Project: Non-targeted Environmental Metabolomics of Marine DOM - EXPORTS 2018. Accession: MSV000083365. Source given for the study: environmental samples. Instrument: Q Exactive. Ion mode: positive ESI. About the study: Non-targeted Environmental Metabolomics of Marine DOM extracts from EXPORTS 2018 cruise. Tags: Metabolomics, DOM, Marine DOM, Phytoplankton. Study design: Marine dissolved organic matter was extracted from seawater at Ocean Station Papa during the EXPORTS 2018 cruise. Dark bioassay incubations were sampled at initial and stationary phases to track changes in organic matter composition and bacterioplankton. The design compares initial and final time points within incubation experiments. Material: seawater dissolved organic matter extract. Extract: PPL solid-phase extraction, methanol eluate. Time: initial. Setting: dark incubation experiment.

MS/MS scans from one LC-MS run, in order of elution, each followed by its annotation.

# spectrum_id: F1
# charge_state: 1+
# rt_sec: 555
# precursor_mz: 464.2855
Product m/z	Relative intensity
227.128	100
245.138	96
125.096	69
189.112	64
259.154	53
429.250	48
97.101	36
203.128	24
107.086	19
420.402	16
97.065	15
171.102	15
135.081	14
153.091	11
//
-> C22H42NO9+; most likely C22H38O9 as [M+NH4]+. No structure assigned. Confidence 0.98.
Fragment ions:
- 97.065 C6H9O+
- 97.101 C7H13+
- 107.086 C8H11+
- 125.096 C8H13O+
- 135.081 C9H11O+
- 153.091 C9H13O2+
- 171.102 C9H15O3+
- 189.112 C9H17O4+
- 203.128 C10H19O4+
- 227.128 C12H19O4+
- 245.138 C12H21O5+
- 259.154 C13H23O5+
Candidates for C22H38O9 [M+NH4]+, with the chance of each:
- COC(=O)CCCCCCCC(=O)OCC(O)COC(=O)CCCCCCCC(=O)O (in silico), p=5%
- COC(=O)CCCCCCCC(=O)OC(CO)COC(=O)CCCCCCCC(=O)O (in silico), p=4%
- COC(=O)CCCCCCCC(=O)OCC(CO)OC(=O)CCCCCCCC(=O)O (in silico), p=4%
- something else, p=87%

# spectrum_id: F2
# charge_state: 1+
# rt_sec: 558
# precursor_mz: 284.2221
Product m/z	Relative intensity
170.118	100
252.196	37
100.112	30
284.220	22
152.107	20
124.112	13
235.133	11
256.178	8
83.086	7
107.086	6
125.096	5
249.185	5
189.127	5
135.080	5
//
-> C16H30NO3+; most likely C16H29NO3 as [M+H]+. No structure assigned. Confidence 0.94.
Fragment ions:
- 83.086 C6H11+
- 100.112 C6H14N+
- 107.086 C8H11+
- 124.112 C8H14N+
- 125.096 C8H13O+
- 135.080 C9H11O+
- 152.107 C9H14NO+
- 170.118 C9H16NO2+
- 189.127 C13H17O+ loss of C3H13NO2
- 249.185 C16H25O2+ loss of H2O + NH3
- 252.196 C15H26NO2+ loss of CH4O
- 284.220 precursor

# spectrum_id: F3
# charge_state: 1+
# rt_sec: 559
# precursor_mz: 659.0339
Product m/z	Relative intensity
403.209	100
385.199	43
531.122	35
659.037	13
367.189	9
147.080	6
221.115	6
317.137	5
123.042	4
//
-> No confident match or formula.

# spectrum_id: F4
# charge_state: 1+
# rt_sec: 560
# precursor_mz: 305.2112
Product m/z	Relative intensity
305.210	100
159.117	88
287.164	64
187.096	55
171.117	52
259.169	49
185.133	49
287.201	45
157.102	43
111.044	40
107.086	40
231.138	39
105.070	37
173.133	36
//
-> Composition C19H29O3+; not identified further. Confidence 1.00.
Fragment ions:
- 105.070 C8H9+
- 107.086 C8H11+
- 111.044 C6H7O2+
- 157.102 C12H13+
- 159.117 C12H15+
- 171.117 C13H15+
- 173.133 C13H17+
- 185.133 C14H17+
- 231.138 C15H19O2+ loss of C4H10O
- 259.169 C17H23O2+ loss of C2H6O
- 287.201 C19H27O2+ loss of H2O
- 305.210 precursor

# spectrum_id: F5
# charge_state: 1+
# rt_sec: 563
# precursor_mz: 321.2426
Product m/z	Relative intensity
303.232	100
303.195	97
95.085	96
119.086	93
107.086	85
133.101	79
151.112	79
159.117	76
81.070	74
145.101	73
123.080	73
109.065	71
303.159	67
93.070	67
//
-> Composition C20H33O3+; not identified further. Confidence 1.00.
Fragment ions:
- 81.070 C6H9+
- 93.070 C7H9+
- 95.085 C7H11+
- 107.086 C8H11+
- 109.065 C7H9O+
- 119.086 C9H11+
- 133.101 C10H13+
- 145.101 C11H13+
- 151.112 C10H15O+
- 159.117 C12H15+
- 303.232 C20H31O2+ loss of H2O

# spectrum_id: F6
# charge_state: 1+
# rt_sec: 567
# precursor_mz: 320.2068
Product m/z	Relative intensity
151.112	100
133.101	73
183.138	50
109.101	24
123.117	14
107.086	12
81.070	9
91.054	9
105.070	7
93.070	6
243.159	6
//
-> C15H30NO6+; most likely C15H26O6 as [M+NH4]+. No structure assigned. Confidence 1.00.
Fragment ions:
- 81.070 C6H9+
- 91.054 C7H7+
- 93.070 C7H9+
- 105.070 C8H9+
- 107.086 C8H11+
- 109.101 C8H13+
- 123.117 C9H15+
- 133.101 C10H13+
- 151.112 C10H15O+
- 183.138 C11H19O2+
- 243.159 C13H23O4+ loss of C2H7NO2

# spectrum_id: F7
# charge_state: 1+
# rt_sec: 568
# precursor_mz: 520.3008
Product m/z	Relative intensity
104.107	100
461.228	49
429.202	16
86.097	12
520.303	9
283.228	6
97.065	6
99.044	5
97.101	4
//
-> C23H48NNaO8P+; most likely C23H48NO8P as [M+Na]+. No structure assigned. Confidence 0.90.
Fragment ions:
- 86.097 C5H12N+
- 97.065 C6H9O+
- 97.101 C7H13+
- 99.044 C5H7O2+
- 104.107 C5H14NO+
- 283.228 C17H31O3+
- 461.228 C20H39NaO8P+ loss of C3H9N
- 520.303 precursor

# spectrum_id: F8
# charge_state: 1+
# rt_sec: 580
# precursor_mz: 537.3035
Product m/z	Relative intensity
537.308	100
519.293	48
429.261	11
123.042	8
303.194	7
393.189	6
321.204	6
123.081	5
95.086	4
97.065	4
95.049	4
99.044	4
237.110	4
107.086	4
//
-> Not annotated.

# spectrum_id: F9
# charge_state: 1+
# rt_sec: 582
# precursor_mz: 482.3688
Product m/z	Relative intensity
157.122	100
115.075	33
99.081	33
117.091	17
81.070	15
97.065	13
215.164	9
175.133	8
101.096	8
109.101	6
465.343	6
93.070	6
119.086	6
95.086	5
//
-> C24H52NO8+; most likely C24H48O8 as [M+NH4]+. No structure assigned. Confidence 0.93.
Fragment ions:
- 81.070 C6H9+
- 93.070 C7H9+
- 95.086 C7H11+
- 97.065 C6H9O+
- 99.081 C6H11O+
- 101.096 C6H13O+
- 109.101 C8H13+
- 115.075 C6H11O2+
- 117.091 C6H13O2+
- 119.086 C9H11+
- 157.122 C9H17O2+
- 175.133 C9H19O3+
- 215.164 C12H23O3+
- 465.343 C24H49O8+ loss of NH3

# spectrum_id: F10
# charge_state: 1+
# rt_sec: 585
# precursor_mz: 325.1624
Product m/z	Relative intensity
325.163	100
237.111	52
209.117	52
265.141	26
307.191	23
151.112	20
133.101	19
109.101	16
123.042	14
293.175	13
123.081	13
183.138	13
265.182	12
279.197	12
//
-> C15H26NaO6+; most likely C15H26O6 as [M+Na]+. No structure assigned. Confidence 0.98.
Fragment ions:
- 109.101 C8H13+
- 123.042 C5H8NaO2+
- 133.101 C10H13+
- 151.112 C10H15O+
- 183.138 C11H19O2+
- 209.117 C12H17O3+
- 237.111 C13H17O4+ loss of C2H9NaO2
- 265.141 C13H22NaO4+ loss of C2H4O2
- 325.163 precursor

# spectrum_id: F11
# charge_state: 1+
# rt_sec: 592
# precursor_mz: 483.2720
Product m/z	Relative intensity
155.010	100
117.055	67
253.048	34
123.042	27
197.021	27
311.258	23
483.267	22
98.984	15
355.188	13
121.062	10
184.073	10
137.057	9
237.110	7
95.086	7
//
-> [M+H]+ of LPG 16:1, C22H43O9P. Confidence 0.91.
Fragment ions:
- 95.086 C7H11+
- 98.984 H4O4P+
- 117.055 C5H9O3+
- 155.010 C3H8O5P+
- 197.021 C5H10O6P+
- 253.048 C8H14O7P+
- 311.258 C19H35O3+
- 355.188 C15H32O7P+
- 483.267 precursor

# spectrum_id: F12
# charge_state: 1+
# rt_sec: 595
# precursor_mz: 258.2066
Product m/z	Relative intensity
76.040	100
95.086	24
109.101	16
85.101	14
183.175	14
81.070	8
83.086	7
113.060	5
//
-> Formula C14H27NO3, ion [M+H]+. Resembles N-Lauroylglycine (CCCCCCCCCCCC(=O)NCC(=O)O) but not peak for peak; possibly an isomer. The spectrum does not place double bonds or branches.
Fragment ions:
- 76.040 C2H6NO2+
- 81.070 C6H9+
- 83.086 C6H11+
- 85.101 C6H13+
- 95.086 C7H11+
- 109.101 C8H13+
- 183.175 C12H23O+ loss of C2H5NO2

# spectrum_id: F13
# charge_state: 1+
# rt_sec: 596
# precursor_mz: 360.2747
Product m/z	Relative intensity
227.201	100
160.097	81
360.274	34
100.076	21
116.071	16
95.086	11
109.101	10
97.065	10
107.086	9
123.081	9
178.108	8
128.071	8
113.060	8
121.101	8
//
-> Composition C19H38NO5+; not identified further. Confidence 0.98.
Fragment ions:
- 95.086 C7H11+
- 97.065 C6H9O+
- 100.076 C5H10NO+
- 107.086 C8H11+
- 109.101 C8H13+
- 113.060 C6H9O2+
- 116.071 C5H10NO2+
- 121.101 C9H13+
- 128.071 C6H10NO2+
- 160.097 C7H14NO3+
- 178.108 C7H16NO4+
- 227.201 C14H27O2+
- 360.274 precursor

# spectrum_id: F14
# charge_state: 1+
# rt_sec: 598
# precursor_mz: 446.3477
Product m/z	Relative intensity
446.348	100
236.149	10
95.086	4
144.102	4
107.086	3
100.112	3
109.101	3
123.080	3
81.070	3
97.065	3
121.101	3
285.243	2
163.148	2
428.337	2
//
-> LDGTS 14:0, C24H47NO6, [M+H]+; lyso-DGTS or lyso-DGTA betaine lipid by its class-specific fragments.
Fragment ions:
- 81.070 C6H9+
- 95.086 C7H11+
- 97.065 C6H9O+
- 100.112 C6H14N+
- 107.086 C8H11+
- 109.101 C8H13+
- 121.101 C9H13+
- 144.102 C7H14NO2+
- 163.148 C12H19+
- 236.149 C10H22NO5+
- 285.243 C17H33O3+
- 428.337 C24H46NO5+ loss of H2O
- 446.348 precursor

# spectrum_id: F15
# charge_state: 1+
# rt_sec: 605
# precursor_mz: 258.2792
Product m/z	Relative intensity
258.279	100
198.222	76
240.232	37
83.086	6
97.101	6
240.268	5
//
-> C16H36NO+; most likely C16H35NO as [M+H]+. No structure assigned. Confidence 0.93.
Fragment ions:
- 83.086 C6H11+
- 97.101 C7H13+
- 198.222 C13H28N+ loss of C3H8O
- 240.268 C16H34N+ loss of H2O
- 258.279 precursor

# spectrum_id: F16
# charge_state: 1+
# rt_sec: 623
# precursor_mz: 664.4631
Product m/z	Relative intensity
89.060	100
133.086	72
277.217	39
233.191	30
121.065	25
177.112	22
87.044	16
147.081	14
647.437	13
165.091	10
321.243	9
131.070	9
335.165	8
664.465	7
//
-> C34H66NO11+; most likely C34H62O11 as [M+NH4]+. No structure assigned. Confidence 0.96.
Fragment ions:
- 87.044 C4H7O2+
- 89.060 C4H9O2+
- 121.065 C8H9O+
- 131.070 C6H11O3+
- 133.086 C6H13O3+
- 147.081 C10H11O+
- 165.091 C10H13O2+
- 177.112 C8H17O4+
- 233.191 C16H25O+
- 277.217 C18H29O2+
- 321.243 C20H33O3+
- 335.165 C22H23O3+
- 647.437 C34H63O11+ loss of NH3
- 664.465 precursor
Candidates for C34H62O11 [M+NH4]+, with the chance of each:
- Oxtoxynol-10, CC(C)(C)CC(C)(C)c1ccc(OCCOCCOCCOCCOCCOCCOCCOCCOCCOCCO)cc1, p=48%
- CCCCCCCCc1ccc(OCCOCCOCCOCCOCCOCCOCCOCCOCCOCCO)cc1, p=10%
- something else, p=42%

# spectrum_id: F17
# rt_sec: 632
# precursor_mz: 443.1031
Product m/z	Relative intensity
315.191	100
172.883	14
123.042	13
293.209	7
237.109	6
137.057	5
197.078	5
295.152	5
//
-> No confident match or formula.

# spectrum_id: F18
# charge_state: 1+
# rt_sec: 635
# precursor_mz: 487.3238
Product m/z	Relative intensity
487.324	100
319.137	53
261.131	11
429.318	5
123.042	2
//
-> C24H48NaO8+; most likely C24H48O8 as [M+Na]+. No structure assigned. Confidence 0.98.
Fragment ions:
- 123.042 C5H8NaO2+
- 261.131 C10H22NaO6+
- 319.137 C12H24NaO8+
- 429.318 C22H46NaO6+ loss of C2H2O2
- 487.324 precursor
Candidates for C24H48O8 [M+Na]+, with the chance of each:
- 3,6,9,12,15,18-Hexaoxatriacontanoic acid, CCCCCCCCCCCCOCCOCCOCCOCCOCCOCC(=O)O, p=43%
- something else, p=57%

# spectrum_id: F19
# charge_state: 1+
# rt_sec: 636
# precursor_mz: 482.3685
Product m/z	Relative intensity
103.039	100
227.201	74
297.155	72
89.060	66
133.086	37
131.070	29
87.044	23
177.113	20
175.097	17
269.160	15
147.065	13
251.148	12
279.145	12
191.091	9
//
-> C24H52NO8+; most likely C24H48O8 as [M+NH4]+. No structure assigned. Class: Carboxylic acids and derivatives. Confidence 0.95.
Fragment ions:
- 87.044 C4H7O2+
- 89.060 C4H9O2+
- 103.039 C4H7O3+
- 131.070 C6H11O3+
- 133.086 C6H13O3+
- 147.065 C6H11O4+
- 175.097 C8H15O4+
- 177.113 C8H17O4+
- 191.091 C8H15O5+
- 227.201 C14H27O2+
- 251.148 C11H23O6+
- 269.160 C11H25O7+
- 297.155 C12H25O8+

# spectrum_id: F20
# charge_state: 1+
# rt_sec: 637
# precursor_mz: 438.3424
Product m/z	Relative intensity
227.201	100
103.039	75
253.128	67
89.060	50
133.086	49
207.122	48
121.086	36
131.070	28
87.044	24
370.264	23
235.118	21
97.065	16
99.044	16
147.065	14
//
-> C22H48NO7+; most likely C22H44O7 as [M+NH4]+. No structure assigned. Confidence 0.94.
Fragment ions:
- 87.044 C4H7O2+
- 89.060 C4H9O2+
- 97.065 C6H9O+
- 99.044 C5H7O2+
- 103.039 C4H7O3+
- 121.086 C5H13O3+
- 131.070 C6H11O3+
- 133.086 C6H13O3+
- 147.065 C6H11O4+
- 207.122 C9H19O5+
- 227.201 C14H27O2+
- 235.118 C10H19O6+
- 253.128 C10H21O7+
